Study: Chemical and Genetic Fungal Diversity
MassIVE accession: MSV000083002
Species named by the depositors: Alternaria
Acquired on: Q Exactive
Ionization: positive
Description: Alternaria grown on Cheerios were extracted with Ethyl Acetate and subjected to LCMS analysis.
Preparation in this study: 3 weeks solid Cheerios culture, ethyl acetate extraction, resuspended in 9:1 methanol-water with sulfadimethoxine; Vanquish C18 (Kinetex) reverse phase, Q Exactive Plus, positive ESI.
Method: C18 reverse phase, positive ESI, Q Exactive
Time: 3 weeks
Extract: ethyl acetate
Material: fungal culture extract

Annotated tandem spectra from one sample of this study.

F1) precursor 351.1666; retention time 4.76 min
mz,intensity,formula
351.167,999,precursor
251.151,422,C15H20N2Na+
240.112,226,C14H17NaO2+•
239.110,148,
95.049,83,C6H7O+
238.107,68,C13H15N2NaO+•
252.155,41,
67.054,39,C5H7+
241.114,33,
259.205,28,
169.081,25,
95.085,21,C7H11+
81.070,21,C6H9+
181.072,19,
Result: Ion C19H24N2NaO3+, likely [M+Na]+ of C19H24N2O3; structure open. Class: Indoles and derivatives. Another ion of the same compound would help confirm this. (p = 0.93)

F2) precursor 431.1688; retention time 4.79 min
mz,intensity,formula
95.049,999,C6H7O+
183.065,280,C9H11O4+
67.054,240,C5H7+
233.117,151,C14H17O3+
249.111,141,C14H17O4+
165.054,102,C9H9O3+
214.107,91,
217.085,88,C13H13O3+
181.049,79,C9H9O4+
412.284,66,
96.052,65,
232.109,63,
231.101,52,C14H15O3+
234.120,48,
Result: Ion formula C23H27O8+; adduct and structure open. (p = 0.94)

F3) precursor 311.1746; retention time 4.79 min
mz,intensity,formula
228.138,999,C15H18NO+ loss of C4H5NO
311.174,911,precursor
98.060,775,C5H8NO+
226.122,568,C15H16NO+ loss of C4H7NO
243.112,501,C14H15N2O2+ loss of C5H8
160.075,224,C10H10NO+
293.164,220,C19H21N2O+ loss of H2O
210.127,219,C15H16N+
242.104,213,C14H14N2O2+•
172.075,197,C11H10NO+
97.052,185,
158.060,170,C10H8NO+
255.112,148,C15H15N2O2+ loss of C4H8
146.060,148,C9H8NO+
Result: Ion C19H23N2O2+, likely [M+H]+ of C19H22N2O2; structure open. (p = 0.96)

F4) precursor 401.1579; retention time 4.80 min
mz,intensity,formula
401.158,999,precursor
95.049,870,C6H7O+
235.096,311,C13H15O4+
67.054,245,C5H7+
137.096,171,C9H13O+
181.085,145,C10H13O3+
165.091,127,C10H13O2+
247.166,124,
249.111,115,C14H17O4+
287.090,92,C16H15O5+
345.169,92,C20H25O5+ loss of C2O2
149.059,88,C9H9O2+
109.101,76,C8H13+
317.174,66,C19H25O4+ loss of C3O3
Result: Ion formula C22H25O7+; adduct and structure open. (p = 0.96)

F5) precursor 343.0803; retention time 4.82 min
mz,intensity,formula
343.080,999,precursor
286.046,173,C15H10O6+•
95.049,52,C6H7O+
255.065,51,C15H11O4+ loss of C3H4O3
284.067,42,C16H12O5+•
283.059,28,C16H11O5+ loss of C2H4O2
315.086,26,C17H15O6+ loss of CO
287.050,17,
258.051,15,
67.054,14,C5H7+
257.043,14,C14H9O5+ loss of C4H6O2
301.070,11,C16H13O6+ loss of C2H2O
296.127,9,
95.085,8,
Result: Ion C18H15O7+, likely [M+H]+ of C18H14O7; structure open. (p = 0.79).
Ranked candidates for C18H14O7 [M+H]+: Acetylquestinol, COc1cc(O)cc2c1C(=O)c1c(O)cc(COC(C)=O)cc1C2=O 0.16 | Omega-Acetylcarviolin, COc1cc(COC(C)=O)cc2c1C(=O)c1c(O)cc(O)cc1C2=O 0.05 | none of these 0.79

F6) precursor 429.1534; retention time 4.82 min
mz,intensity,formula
95.049,999,C6H7O+
233.117,626,C14H17O3+
67.054,268,C5H7+
429.153,172,precursor
165.054,103,C9H9O3+
144.080,100,
249.111,89,C14H17O4+
151.039,70,C8H7O3+
181.049,60,C9H9O4+
234.120,59,
165.091,58,C10H13O2+
215.106,54,C14H15O2+
135.044,50,C8H7O2+
203.106,50,C13H15O2+
Result: Ion formula C23H25O8+; adduct and structure open. (p = 1.00)

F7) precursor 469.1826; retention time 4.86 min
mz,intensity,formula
469.182,999,precursor
95.049,240,C6H7O+
425.192,165,C23H30NaO6+ loss of CO2
363.192,116,C22H28NaO3+
67.054,62,C5H7+
407.182,41,C23H28NaO5+ loss of CH2O3
365.171,38,C21H26NaO4+
426.196,27,
451.170,25,C24H28NaO7+ loss of H2O
233.116,21,C14H17O3+
217.085,18,C13H13O3+
364.195,17,
165.054,16,C9H9O3+
249.111,16,C14H17O4+
Result: Ion C24H30NaO8+, likely [M+Na]+ of C24H30O8; structure open. Another ion of the same compound would help confirm this. (p = 0.92)

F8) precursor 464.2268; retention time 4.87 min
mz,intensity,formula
95.049,999,C6H7O+
429.189,807,C24H29O7+ loss of H2O + NH3
169.049,332,C8H9O4+
289.142,303,C17H21O4+
241.158,248,C17H21O+
149.096,243,C10H13O+
271.132,236,C17H19O3+
67.054,215,C5H7+
385.200,164,C23H29O5+ loss of CH5NO3
430.193,133,
355.190,123,C22H27O4+
367.189,114,C23H27O4+ loss of CH7NO4
245.153,111,C16H21O2+
245.080,110,C14H13O4+
Result: Ion C24H34NO8+, likely [M+NH4]+ of C24H30O8; structure open. (p = 0.99)

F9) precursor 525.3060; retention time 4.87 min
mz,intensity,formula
86.096,999,C5H12N+
120.080,939,C8H10N+
233.164,692,C14H21N2O+
72.081,673,C4H10N+
261.159,524,C15H21N2O2+
219.149,336,C13H19N2O+
265.154,333,C14H21N2O3+
247.143,298,C14H19N2O2+
279.169,204,C15H23N2O3+
166.086,169,C9H12NO2+
95.049,148,C6H7O+
360.227,127,C20H30N3O3+
185.164,103,C10H21N2O+
213.159,74,C11H21N2O2+
Result: Ion C29H41N4O5+, likely [M+H]+ of C29H40N4O5; structure open. (p = 0.99)

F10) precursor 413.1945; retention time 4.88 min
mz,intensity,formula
95.049,999,C6H7O+
67.054,303,C5H7+
285.075,173,C16H13O5+
345.096,83,
353.137,82,C21H21O5+ loss of C3H8O
193.086,68,C11H13O3+
83.049,63,C5H7O+
217.085,48,C13H13O3+
125.023,45,C6H5O3+
96.052,42,
Result: Tentative composition C24H29O6+. (p = 0.60)

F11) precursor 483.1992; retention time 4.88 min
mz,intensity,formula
95.049,999,C6H7O+
67.054,276,C5H7+
235.096,194,C13H15O4+
231.101,137,C14H15O3+
217.085,75,C13H13O3+
83.013,54,C4H3O2+
249.111,49,C14H17O4+
181.049,46,C9H9O4+
96.052,46,
273.111,45,C16H17O4+
233.116,41,C14H17O3+
Result: Ion C27H31O8+, likely [M+H]+ of C27H30O8; structure open. (p = 0.90).
Ranked candidates for C27H30O8 [M+H]+: C=CC=CC(=O)C1C(C2(C)OC(=O)C(C)=C2O)C2C(=C(O)C=CC=CC)C(=O)C1(C)C(=O)C2(C)O 0.14 | Demethylbisorbibutenolide, CC=CC=CC(=O)C1C2C(=O)C(=C(O)C=CC=CC)C(C1C1(C)OC(=O)C(C)=C1O)C(C)(O)C2=O 0.08 | CC=CC=CC(=O)C1=C(O)C2(C)C(=O)C(C)(O)C1C(C1OC(=O)C(C)=C1O)C2C(=O)C=CC=CC (in silico) 0.06 | none of these 0.72

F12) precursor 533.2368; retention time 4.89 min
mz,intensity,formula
95.049,999,C6H7O+
251.127,695,C14H19O4+
233.117,366,C14H17O3+
205.122,183,C13H17O2+
67.054,146,C5H7+
203.070,101,C12H11O3+
497.216,74,C28H33O8+ loss of 2 H2O
479.205,65,C28H31O7+ loss of 3 H2O
85.028,62,C4H5O2+
191.070,57,C11H11O3+
247.096,57,C14H15O4+
252.130,55,
195.101,55,C11H15O3+
165.054,52,C9H9O3+
Result: Ion formula C28H37O10+; adduct and structure open. (p = 1.00)

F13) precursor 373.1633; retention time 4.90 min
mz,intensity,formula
95.049,999,C6H7O+
83.013,438,C4H3O2+
67.054,261,C5H7+
373.164,84,precursor
207.065,78,C11H11O4+
217.085,78,C13H13O3+
287.090,73,C16H15O5+ loss of C5H10O
259.096,72,C15H15O4+
227.142,62,C16H19O+
235.096,51,C13H15O4+
355.153,48,C21H23O5+ loss of H2O
179.070,47,C10H11O3+
231.101,46,C14H15O3+
277.106,44,C15H17O5+ loss of C6H8O
Result: Ion formula C21H25O6+; adduct and structure open. (p = 1.00)

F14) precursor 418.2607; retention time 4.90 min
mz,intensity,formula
400.250,999,C21H38NO4S+ loss of H2O
81.070,659,C6H9+
95.049,646,C6H7O+
279.231,638,C18H31O2+
95.085,609,C7H11+
67.054,565,C5H7+
109.101,289,C8H13+
354.245,203,C20H36NO2S+ loss of CH2O2 + H2O
123.117,195,C9H15+
137.132,159,C10H17+
401.253,146,
69.070,141,C5H9+
88.039,124,C3H6NO2+
99.080,124,C6H11O+
Result: Ion C21H40NO5S+, likely [M+H]+ of C21H39NO5S; structure open. (p = 0.84).
Ranked candidates for C21H39NO5S [M+H]+: CCCCCC(O)C(CC=CCCCCCCCC(=O)O)SCC(N)C(=O)O (in silico) 0.12 | none of these 0.88

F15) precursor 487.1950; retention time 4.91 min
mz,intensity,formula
95.049,999,C6H7O+
239.091,746,C12H15O5+
445.294,509,
193.085,498,C11H13O3+
221.080,264,C12H13O4+
67.054,217,C5H7+
446.297,217,
249.112,172,C14H17O4+
97.065,169,C6H9O+
487.195,132,precursor
233.116,97,C14H17O3+
181.049,83,C9H9O4+
469.184,79,C26H29O8+ loss of H2O
369.241,78,
Result: Ion formula C26H31O9+; adduct and structure open. (p = 1.00)

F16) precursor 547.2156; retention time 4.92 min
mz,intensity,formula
95.049,999,C6H7O+
325.070,299,C18H13O6+
67.054,235,C5H7+
326.077,183,C18H14O6+•
247.096,172,C14H15O4+
233.117,161,C14H17O3+
265.106,141,C14H17O5+
251.127,140,C14H19O4+
203.070,118,C12H11O3+
529.209,91,
85.028,88,C4H5O2+
129.054,78,C6H9O3+
221.080,71,C12H13O4+
205.122,62,C13H17O2+
Result: Ion formula C28H35O11+; adduct and structure open. (p = 0.98)

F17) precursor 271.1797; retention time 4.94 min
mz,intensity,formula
144.080,999,C10H10N+
203.117,411,C12H15N2O+ loss of C5H8
212.143,206,C15H18N+ loss of C2H5NO
215.117,152,C13H15N2O+ loss of C4H8
156.080,125,C11H10N+
69.070,90,C5H9+
173.107,79,C11H13N2+ loss of C6H10O
186.091,61,C12H12NO+ loss of C5H11N
145.084,47,
Result: Ion formula C17H23N2O+; adduct and structure open. Class: Indoles and derivatives. (p = 1.00)

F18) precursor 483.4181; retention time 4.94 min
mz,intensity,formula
95.049,999,C6H7O+
109.101,515,C8H13+
95.085,506,C7H11+
121.101,498,C9H13+
135.116,401,C10H15+
81.070,369,C6H9+
67.054,355,C5H7+
149.132,338,C11H17+
107.085,298,C8H11+
163.148,242,C12H19+
123.116,240,C9H15+
93.070,232,C7H9+
133.101,228,C10H13+
147.116,225,C11H15+
Result: Ion formula C33H55O2+; adduct and structure open. (p = 0.97)

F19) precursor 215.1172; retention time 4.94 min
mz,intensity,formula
156.080,999,C11H10N+ loss of C2H5NO
215.118,652,precursor
173.107,626,C11H13N2+ loss of C2H2O
130.065,105,C9H8N+ loss of C4H7NO
172.097,75,
157.084,67,
146.096,62,C10H12N+ loss of C3H3NO
174.110,41,
Result: Ion formula C13H15N2O+; adduct and structure open. (p = 1.00)

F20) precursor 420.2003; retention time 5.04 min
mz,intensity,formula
95.049,999,C6H7O+
403.174,408,C22H27O7+ loss of NH3
245.116,380,C15H17O3+
385.163,347,C22H25O6+ loss of H2O + NH3
67.054,256,C5H7+
163.111,153,C11H15O+
341.173,116,C21H25O4+ loss of CH5NO3
81.070,113,C6H9+
149.096,113,C10H13O+
217.122,103,C14H17O2+
109.064,82,C7H9O+
203.106,64,C13H15O2+
192.138,64,C12H18NO+
404.177,64,
Result: Ion C22H30NO7+, likely [M+NH4]+ of C22H26O7; structure open. (p = 0.99)

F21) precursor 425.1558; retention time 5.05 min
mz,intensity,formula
425.156,999,precursor
381.166,291,C21H26NaO5+ loss of CO2
95.049,78,C6H7O+
382.169,38,
67.054,26,C5H7+
175.123,15,
176.126,12,
Result: Ion C22H26NaO7+, likely [M+Na]+ of C22H26O7; structure open. (p = 0.97)

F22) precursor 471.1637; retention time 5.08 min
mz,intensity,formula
95.049,999,C6H7O+
249.111,321,C14H17O4+
67.054,202,C5H7+
181.049,142,C9H9O4+
207.065,85,C11H11O4+
181.085,70,C10H13O3+
223.060,44,C11H11O5+
Result: Ion formula C25H27O9+; adduct and structure open. (p = 0.94)

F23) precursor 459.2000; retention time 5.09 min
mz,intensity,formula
95.049,999,C6H7O+
249.111,281,C14H17O4+
67.054,219,C5H7+
193.085,196,C11H13O3+
181.049,113,C9H9O4+
459.200,89,precursor
231.101,65,C14H15O3+
211.096,49,C11H15O4+
169.049,42,C8H9O4+
96.052,41,
Result: Ion formula C25H31O8+; adduct and structure open. (p = 0.99)

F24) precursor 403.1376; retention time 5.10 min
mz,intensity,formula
95.049,999,C6H7O+
67.054,240,C5H7+
249.111,153,C14H17O4+
155.033,138,C7H7O4+
245.117,109,C15H17O3+
385.164,83,
181.049,79,C9H9O4+
189.091,74,C12H13O2+
231.101,50,C14H15O3+
341.174,47,
96.052,42,
163.111,42,C11H15O+
203.106,42,C13H15O2+
Result: Ion formula C21H23O8+; adduct and structure open. (p = 0.98)

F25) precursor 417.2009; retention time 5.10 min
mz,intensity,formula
238.107,999,C12H16NO4+
183.089,369,C9H13NO3+•
95.049,296,C6H7O+
265.118,171,C13H17N2O4+
168.078,144,C9H12O3+•
168.065,139,C8H10NO3+
181.073,96,
153.054,88,C8H9O3+
67.054,82,C5H7+
239.110,80,
208.096,75,C11H14NO3+
180.065,72,C9H10NO3+
207.088,59,
307.128,46,C15H19N2O5+
Result: Ion C22H29N2O6+, likely [M+H]+ of C22H28N2O6; structure open. (p = 0.78)

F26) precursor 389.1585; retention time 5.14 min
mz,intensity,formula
95.049,999,C6H7O+
67.054,244,C5H7+
249.112,181,C14H17O4+
141.054,170,C7H9O3+
203.106,161,C13H15O2+
245.116,90,C15H17O3+
389.154,86,precursor
181.049,81,C9H9O4+
233.116,59,C14H17O3+
217.085,49,C13H13O3+
96.052,44,
Result: Tentative composition C21H25O7+. (p = 0.84)

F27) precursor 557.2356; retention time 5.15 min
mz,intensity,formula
95.049,999,C6H7O+
184.073,243,C9H12O4+•
249.111,206,C14H17O4+
67.054,186,C5H7+
181.049,135,C9H9O4+
99.080,131,C6H11O+
81.070,115,C6H9+
557.234,106,precursor
399.142,99,C22H23O7+
69.070,86,C5H9+
231.101,76,C14H15O3+
307.114,76,
233.116,75,C14H17O3+
251.127,71,C14H19O4+
Result: Ion formula C30H37O10+; adduct and structure open. (p = 0.99)

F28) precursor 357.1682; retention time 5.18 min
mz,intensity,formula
95.049,999,C6H7O+
67.054,260,C5H7+
271.096,125,C16H15O4+ loss of C5H10O
215.106,105,C14H15O2+
339.158,85,C21H23O4+ loss of H2O
191.070,80,C11H11O3+
243.101,69,C15H15O3+
357.169,69,precursor
219.101,47,C13H15O3+
163.075,45,C10H11O2+
229.085,40,C14H13O3+
Result: Ion formula C21H25O5+; adduct and structure open. (p = 1.00)

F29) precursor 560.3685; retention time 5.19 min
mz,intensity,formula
184.073,999,C5H15NO4P+
560.369,183,precursor
86.096,172,C5H12N+
95.049,135,C6H7O+
542.359,123,C29H53NO6P+ loss of H2O
104.107,114,C5H14NO+
124.999,74,C2H6O4P+
60.081,42,C3H10N+
Result: Level 3: LPC 21:3 | C29H54NO7P | [M+H]+.

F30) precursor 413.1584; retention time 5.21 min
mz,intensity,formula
95.049,999,C6H7O+
67.054,278,C5H7+
257.116,113,C16H17O3+
217.085,107,C13H13O3+
232.108,85,
233.116,78,C14H17O3+
249.111,73,C14H17O4+
165.054,72,C9H9O3+
395.146,64,C23H23O6+ loss of H2O
327.122,58,C19H19O5+ loss of C4H6O2
253.194,51,
96.052,49,
231.101,47,C14H15O3+
353.173,46,
Result: Ion formula C23H25O7+; adduct and structure open. (p = 0.99)

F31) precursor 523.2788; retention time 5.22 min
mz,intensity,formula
148.075,999,C9H10NO+
275.088,871,
98.096,586,C6H12N+
110.096,452,C7H12N+
136.075,406,C8H10NO+
320.148,267,C17H22NO5+
95.049,253,C6H7O+
278.138,238,C15H20NO4+
308.148,161,C16H22NO5+
455.216,138,C25H31N2O6+ loss of C5H8
216.138,134,C14H18NO+
523.280,120,precursor
271.093,119,
245.164,102,C15H21N2O+
Result: Ion C30H39N2O6+, likely [M+H]+ of C30H38N2O6; structure open. (p = 0.95)

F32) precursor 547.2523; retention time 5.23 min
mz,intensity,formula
95.049,999,C6H7O+
147.044,534,C9H7O2+
67.054,189,C5H7+
233.116,177,C14H17O3+
251.127,175,C14H19O4+
249.111,109,C14H17O4+
497.215,98,C28H33O8+ loss of CH6O2
479.205,91,C28H31O7+ loss of CH8O3
205.122,76,C13H17O2+
203.070,75,C12H11O3+
136.039,70,
231.101,67,C14H15O3+
165.054,62,C9H9O3+
247.096,59,C14H15O4+
Result: Ion C29H39O10+, likely [M+H]+ of C29H38O10; structure open. (p = 0.94)

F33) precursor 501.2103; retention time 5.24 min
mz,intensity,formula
95.049,999,C6H7O+
67.054,218,C5H7+
137.096,215,C9H13O+
273.111,171,C16H17O4+
165.091,170,C10H13O2+
249.111,156,C14H17O4+
109.064,90,C7H9O+
501.211,90,precursor
96.052,81,
109.101,77,C8H13+
181.049,72,C9H9O4+
207.101,66,C12H15O3+
233.116,64,C14H17O3+
121.101,63,C9H13+
Result: Ion formula C27H33O9+; adduct and structure open. (p = 0.99)
